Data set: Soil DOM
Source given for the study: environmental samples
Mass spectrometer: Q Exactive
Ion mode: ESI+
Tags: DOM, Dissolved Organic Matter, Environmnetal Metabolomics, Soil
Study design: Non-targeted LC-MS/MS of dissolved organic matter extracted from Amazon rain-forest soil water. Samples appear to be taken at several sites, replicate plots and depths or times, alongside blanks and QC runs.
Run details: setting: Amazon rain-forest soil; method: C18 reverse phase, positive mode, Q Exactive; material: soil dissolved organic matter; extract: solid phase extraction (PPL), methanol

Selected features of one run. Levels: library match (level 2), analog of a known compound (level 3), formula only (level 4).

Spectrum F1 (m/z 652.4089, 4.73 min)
87.044 : 18 C4H7O2+
89.059 : 100 C4H9O2+
131.070 : 5 C6H11O3+
133.085 : 72 C6H13O3+
175.096 : 2 C8H15O4+
177.112 : 22 C8H17O4+
635.379 : 2
Call: C28H58O15, [M+NH4]+: HO-PEG14-OH or an isomer (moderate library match). OCCOCCOCCOCCOCCOCCOCCOCCOCCOCCOCCOCCOCCOCCO

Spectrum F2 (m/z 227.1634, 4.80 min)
99.080 : 6 C6H11O+
107.085 : 9 C8H11+
109.101 : 100 C8H13+
121.101 : 7 C9H13+
123.080 : 24 C8H11O+
125.096 : 6 C8H13O+
127.111 : 37 C8H15O+
133.101 : 11 C10H13+
149.132 : 12 C11H17+
151.111 : 22 C10H15O+
167.142 : 9 C11H19O+
173.132 : 9 C13H17+
191.142 : 9 C13H19O+
209.153 : 17 C13H21O2+
Call: Composition C13H23O3+; not identified further.

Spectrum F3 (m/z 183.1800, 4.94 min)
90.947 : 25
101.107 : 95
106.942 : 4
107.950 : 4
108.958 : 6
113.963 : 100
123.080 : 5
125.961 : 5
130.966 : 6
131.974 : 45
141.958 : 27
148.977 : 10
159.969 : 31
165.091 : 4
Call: Unassigned.

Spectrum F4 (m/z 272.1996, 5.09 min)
94.065 : 44 C6H8N+
95.085 : 7 C7H11+
107.085 : 6 C8H11+
119.085 : 4
121.101 : 84 C9H13+
123.080 : 35 C8H11O+
135.116 : 100 C10H15+
161.133 : 5 C12H17+
179.142 : 30 C12H19O+
272.199 : 4 C18H26NO+ (precursor)
Call: Composition C18H26NO+; not identified further.

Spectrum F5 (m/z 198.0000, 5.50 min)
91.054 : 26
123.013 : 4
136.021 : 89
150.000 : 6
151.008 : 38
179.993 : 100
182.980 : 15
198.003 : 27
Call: Not annotated.

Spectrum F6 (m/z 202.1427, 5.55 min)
79.054 : 7 C6H7+
83.085 : 10 C6H11+
93.069 : 4 C7H9+
97.101 : 32 C7H13+
107.085 : 27 C8H11+
124.111 : 9 C8H14N+
125.095 : 45 C8H13O+
135.080 : 23 C9H11O+
142.122 : 13 C8H16NO+
152.106 : 8 C9H14NO+
153.090 : 19 C9H13O2+
157.122 : 3
170.117 : 100 C9H16NO2+
171.101 : 4
Call: Composition C10H20NO3+; not identified further.

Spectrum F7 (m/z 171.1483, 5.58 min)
83.085 : 11 C6H11+
88.952 : 8
89.071 : 70 C3H9N2O+
97.007 : 2
106.962 : 2
124.973 : 1
130.007 : 1
148.018 : 2
171.148 : 100 C9H19N2O+ (precursor)
Call: Likely formula C9H18N2O ([M+H]+, ion C9H19N2O+).
Chance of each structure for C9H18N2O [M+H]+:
- 2-amino-N-cyclohexylpropanamide, CC(N)C(=O)NC1CCCCC1 (8%)
- 2-(methylamino)-N-(1-methylcyclopentyl)acetamide, CNCC(=O)NC1(C)CCCC1 (4%)
- 1-Cyclohexyl-3-ethylurea, CCNC(=O)NC1CCCCC1 (4%)
- something else (84%)

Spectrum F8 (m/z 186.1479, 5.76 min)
81.070 : 6 C6H9+
84.959 : 19
91.054 : 22 C7H7+
93.069 : 22 C7H9+
95.085 : 70 C7H11+
102.970 : 4
109.101 : 79 C8H13+
112.111 : 6 C7H14N+
119.085 : 46 C9H11+
134.096 : 15 C9H12N+
136.111 : 8 C9H14N+
137.095 : 86 C9H13O+
154.122 : 37 C9H16NO+
186.148 : 100 C10H20NO2+ (precursor)
Call: Composition C10H20NO2+; not identified further.

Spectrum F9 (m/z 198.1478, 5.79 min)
79.054 : 12 C6H7+
81.070 : 18 C6H9+
86.096 : 14 C5H12N+
91.054 : 51 C7H7+
93.069 : 22 C7H9+
95.085 : 12 C7H11+
97.064 : 20 C6H9O+
107.085 : 30 C8H11+
111.116 : 15 C8H15+
135.116 : 85 C10H15+
152.143 : 76 C10H18N+
153.127 : 36 C10H17O+
170.153 : 16 C10H20NO+
198.148 : 100 C11H20NO2+ (precursor)
Call: Composition C11H20NO2+; not identified further.

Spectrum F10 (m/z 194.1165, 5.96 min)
107.049 : 4 C7H7O+
130.016 : 2
135.043 : 52 C8H7O2+
176.052 : 25
194.117 : 100 C11H16NO2+ (precursor)
Call: Composition C11H16NO2+; not identified further.

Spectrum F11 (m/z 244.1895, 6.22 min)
81.070 : 45 C6H9+
91.054 : 17 C7H7+
93.070 : 21 C7H9+
95.085 : 26 C7H11+
107.085 : 28 C8H11+
121.101 : 20 C9H13+
131.085 : 15 C10H11+
133.101 : 74 C10H13+
149.132 : 25 C11H17+
163.147 : 29 C12H19+
167.143 : 18 C11H19O+
173.132 : 49 C13H17+
191.142 : 28 C13H19O+
209.153 : 100 C13H21O2+
Call: Likely formula C13H22O3 ([M+NH4]+, ion C13H26NO3+).
Chance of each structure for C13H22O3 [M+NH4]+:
- tridecane-2,7,12-trione, CC(=O)CCCCC(=O)CCCCC(C)=O (14%)
- something else (86%)

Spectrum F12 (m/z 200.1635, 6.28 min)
81.070 : 100 C6H9+
85.065 : 50 C5H9O+
95.085 : 98 C7H11+
97.064 : 9 C6H9O+
99.080 : 9 C6H11O+
105.069 : 14 C8H9+
119.085 : 16 C9H11+
121.101 : 13 C9H13+
123.116 : 16 C9H15+
137.132 : 10 C10H17+
147.116 : 59 C11H15+
165.127 : 44 C11H17O+
183.137 : 22 C11H19O2+
200.164 : 10 C11H22NO2+ (precursor)
Call: Composition C11H22NO2+; not identified further.

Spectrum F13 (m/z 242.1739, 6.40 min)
81.070 : 15 C6H9+
95.085 : 23 C7H11+
119.085 : 28 C9H11+
133.101 : 20 C10H13+
135.116 : 15 C10H15+
137.132 : 17 C10H17+
147.116 : 13 C11H15+
161.132 : 100 C12H17+
171.116 : 20 C13H15+
179.142 : 66 C12H19O+
189.126 : 39 C13H17O+
207.137 : 33 C13H19O2+
225.147 : 25 C13H21O3+
242.173 : 30 C13H24NO3+ (precursor)
Call: Composition C13H24NO3+; not identified further.

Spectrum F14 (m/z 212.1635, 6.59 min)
81.070 : 76 C6H9+
83.085 : 26 C6H11+
93.069 : 77 C7H9+
95.085 : 29 C7H11+
107.085 : 32 C8H11+
117.069 : 25 C9H9+
131.085 : 24 C10H11+
133.101 : 29 C10H13+
135.116 : 51 C10H15+
149.132 : 100 C11H17+
159.116 : 95 C12H15+
166.158 : 32 C11H20N+
177.127 : 48 C12H17O+
212.163 : 48 C12H22NO2+ (precursor)
Call: Composition C12H22NO2+; not identified further.

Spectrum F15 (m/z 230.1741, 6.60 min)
81.070 : 6 C6H9+
83.085 : 5 C6H11+
93.070 : 5 C7H9+
97.064 : 2
107.085 : 6 C8H11+
111.080 : 4
121.100 : 4
149.132 : 18 C11H17+
166.159 : 23 C11H20N+
167.142 : 8 C11H19O+
184.169 : 8 C11H22NO+
194.153 : 8 C12H20NO+
212.164 : 100 C12H22NO2+
Call: Likely formula C12H23NO3 ([M+H]+, ion C12H24NO3+).
Chance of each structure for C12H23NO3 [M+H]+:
- 12-amino-12-oxododecanoic acid, NC(=O)CCCCCCCCCCC(=O)O (in silico) (21%)
- something else (79%)

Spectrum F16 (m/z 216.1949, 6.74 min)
81.070 : 30 C6H9+
83.085 : 46 C6H11+
93.069 : 14 C7H9+
95.085 : 21 C7H11+
97.064 : 16 C6H9O+
97.101 : 36 C7H13+
107.085 : 31 C8H11+
111.080 : 16 C7H11O+
121.101 : 26 C9H13+
125.095 : 15
163.147 : 100 C12H19+
181.158 : 51 C12H21O+
198.184 : 24 C12H24NO+
216.195 : 11 C12H26NO2+ (precursor)
Call: Composition C12H26NO2+; not identified further.

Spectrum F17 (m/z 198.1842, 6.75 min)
81.070 : 29 C6H9+
83.085 : 71 C6H11+
91.054 : 78
95.085 : 19 C7H11+
97.065 : 19 C6H9O+
97.101 : 50 C7H13+
100.075 : 21 C5H10NO+
107.085 : 33 C8H11+
111.080 : 25 C7H11O+
114.091 : 24 C6H12NO+
121.101 : 25 C9H13+
163.147 : 97 C12H19+
181.158 : 60 C12H21O+
198.184 : 100 C12H24NO+ (precursor)
Call: Level 3: related to the [M+H-H2O]+ ion of 3-hydroxylauric acid, CCCCCCCCCC(O)CC(=O)O, with +HN -O (-0.9840 Da). That gives C12H24NO+. Suggests O replaced by NH (such as acid to amide). The formula is firmer than the structure. Possibly an in-source product of F16.

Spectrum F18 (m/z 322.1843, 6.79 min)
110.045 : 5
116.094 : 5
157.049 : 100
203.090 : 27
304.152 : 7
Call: No confident match or formula.

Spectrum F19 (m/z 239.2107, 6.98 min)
75.055 : 10 C2H7N2O+
83.085 : 1 C6H11+
157.133 : 15 C8H17N2O+
239.211 : 100 C14H27N2O+ (precursor)
Call: Likely formula C14H26N2O ([M+H]+, ion C14H27N2O+).

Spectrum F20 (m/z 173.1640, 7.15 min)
100.075 : 4 C5H10NO+
117.102 : 19 C5H13N2O+
122.018 : 2
130.158 : 100 C8H20N+
150.013 : 3
156.138 : 14 C9H18NO+
173.164 : 89 C9H21N2O+ (precursor)
Call: Likely formula C9H20N2O ([M+H]+, ion C9H21N2O+).
Chance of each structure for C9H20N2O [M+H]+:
- 1,1-dibutylurea, CCCCN(CCCC)C(N)=O (46%)
- something else (54%)
